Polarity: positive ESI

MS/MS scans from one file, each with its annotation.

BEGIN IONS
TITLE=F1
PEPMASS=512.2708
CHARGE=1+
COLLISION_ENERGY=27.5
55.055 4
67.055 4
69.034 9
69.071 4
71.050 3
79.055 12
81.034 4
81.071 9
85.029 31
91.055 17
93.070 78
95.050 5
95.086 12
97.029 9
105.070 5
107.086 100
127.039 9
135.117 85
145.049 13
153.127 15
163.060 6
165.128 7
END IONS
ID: Assigned ions: 135.117 C10H15+, 107.086 C8H11+. Likely formula C22H38O12 ([M+NH4]+, ion C22H42NO12+). Class: Prenol lipids.

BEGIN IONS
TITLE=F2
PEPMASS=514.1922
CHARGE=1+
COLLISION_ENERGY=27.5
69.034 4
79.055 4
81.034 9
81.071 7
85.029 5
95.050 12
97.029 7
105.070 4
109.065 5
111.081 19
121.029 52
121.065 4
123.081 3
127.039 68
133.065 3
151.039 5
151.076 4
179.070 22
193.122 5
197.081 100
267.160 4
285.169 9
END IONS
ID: Peaks explained: 197.081 C10H13O4+, 179.070 C10H11O3+, 127.039 C6H7O3+, 121.029 C7H5O2+, 111.081 C7H11O+, 95.050 C6H7O+. The ion is C23H32NO12+.

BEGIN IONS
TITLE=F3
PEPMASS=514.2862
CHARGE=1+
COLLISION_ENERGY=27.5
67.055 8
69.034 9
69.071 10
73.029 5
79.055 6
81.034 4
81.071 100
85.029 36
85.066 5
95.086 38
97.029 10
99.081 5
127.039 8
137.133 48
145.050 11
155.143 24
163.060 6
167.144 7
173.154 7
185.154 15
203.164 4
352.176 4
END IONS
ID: Peaks explained: 137.133 C10H17+, 95.086 C7H11+, 85.029 C4H5O2+, 81.071 C6H9+. Likely formula C22H40O12 ([M+NH4]+, ion C22H44NO12+).

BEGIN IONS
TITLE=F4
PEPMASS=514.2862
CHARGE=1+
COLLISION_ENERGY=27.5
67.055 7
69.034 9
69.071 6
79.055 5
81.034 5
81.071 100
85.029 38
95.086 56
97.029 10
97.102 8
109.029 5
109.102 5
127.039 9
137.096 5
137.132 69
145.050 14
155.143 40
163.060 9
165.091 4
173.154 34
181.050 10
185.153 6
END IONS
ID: Main product ions: 155.143 C10H19O+, 137.132 C10H17+, 95.086 C7H11+, 81.071 C6H9+. Likely formula C22H40O12 ([M+NH4]+, ion C22H44NO12+).

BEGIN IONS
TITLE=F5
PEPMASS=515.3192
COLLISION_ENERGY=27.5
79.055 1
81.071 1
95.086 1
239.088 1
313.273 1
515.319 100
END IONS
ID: Unknown.

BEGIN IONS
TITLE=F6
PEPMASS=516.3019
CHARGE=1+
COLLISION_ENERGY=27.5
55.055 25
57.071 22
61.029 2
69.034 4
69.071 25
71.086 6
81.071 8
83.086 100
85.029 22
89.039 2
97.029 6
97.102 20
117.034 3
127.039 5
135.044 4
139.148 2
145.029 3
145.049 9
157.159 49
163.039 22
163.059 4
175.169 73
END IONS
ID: Assigned ions: 175.169 C10H23O2+, 157.159 C10H21O+, 83.086 C6H11+, 55.055 C4H7+. Likely formula C22H42O12 ([M+NH4]+, ion C22H46NO12+). Class: Fatty Acyls.

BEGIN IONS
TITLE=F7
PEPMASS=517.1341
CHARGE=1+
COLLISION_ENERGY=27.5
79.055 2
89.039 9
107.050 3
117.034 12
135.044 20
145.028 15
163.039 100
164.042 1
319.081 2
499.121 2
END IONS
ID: Main product ions: 163.039 C9H7O3+, 135.044 C8H7O2+. [M+H]+ of C25H24O12: Isochlorogenic acid A, O=C(C=Cc1ccc(O)c(O)c1)OC1CC(O)(C(=O)O)CC(OC(=O)C=Cc2ccc(O)c(O)c2)C1O, or an isomer much like it. Class: Organooxygen compounds.
Possible structures for C25H24O12 [M+H]+ (probability): Isochlorogenic acid A, O=C(C=Cc1ccc(O)c(O)c1)OC1CC(O)(C(=O)O)CC(OC(=O)C=Cc2ccc(O)c(O)c2)C1O: 0.42 | 3,4-di-O-caffeoylquinic acid, O=C(C=Cc1ccc(O)c(O)c1)OC1CC(O)(C(=O)O)CC(O)C1OC(=O)C=Cc1ccc(O)c(O)c1: 0.17 | Cynarin, O=C(C=Cc1ccc(O)c(O)c1)OC1CC(OC(=O)C=Cc2ccc(O)c(O)c2)(C(=O)O)CC(O)C1O: 0.13 | 1,4-Dicaffeoylquinic acid, O=C(C=Cc1ccc(O)c(O)c1)OC1C(O)CC(OC(=O)C=Cc2ccc(O)c(O)c2)(C(=O)O)CC1O: 0.06 | other: 0.22

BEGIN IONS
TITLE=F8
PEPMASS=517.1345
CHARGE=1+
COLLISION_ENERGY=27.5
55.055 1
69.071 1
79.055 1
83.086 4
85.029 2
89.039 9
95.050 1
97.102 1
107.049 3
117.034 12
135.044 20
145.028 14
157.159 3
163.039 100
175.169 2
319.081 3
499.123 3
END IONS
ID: Assigned ions: 163.039 C9H7O3+, 145.028 C9H5O2+, 135.044 C8H7O2+, 117.034 C8H5O+, 89.039 C7H5+, 83.086 C6H11+. [M+H]+ of C25H24O12: Isochlorogenic acid A, O=C(C=Cc1ccc(O)c(O)c1)OC1CC(O)(C(=O)O)CC(OC(=O)C=Cc2ccc(O)c(O)c2)C1O, or an isomer much like it. Class: Organooxygen compounds.
Possible structures for C25H24O12 [M+H]+ (probability): Isochlorogenic acid A, O=C(C=Cc1ccc(O)c(O)c1)OC1CC(O)(C(=O)O)CC(OC(=O)C=Cc2ccc(O)c(O)c2)C1O: 0.42 | 3,4-di-O-caffeoylquinic acid, O=C(C=Cc1ccc(O)c(O)c1)OC1CC(O)(C(=O)O)CC(O)C1OC(=O)C=Cc1ccc(O)c(O)c1: 0.17 | Cynarin, O=C(C=Cc1ccc(O)c(O)c1)OC1CC(OC(=O)C=Cc2ccc(O)c(O)c2)(C(=O)O)CC(O)C1O: 0.13 | 1,4-Dicaffeoylquinic acid, O=C(C=Cc1ccc(O)c(O)c1)OC1C(O)CC(OC(=O)C=Cc2ccc(O)c(O)c2)(C(=O)O)CC1O: 0.06 | other: 0.22
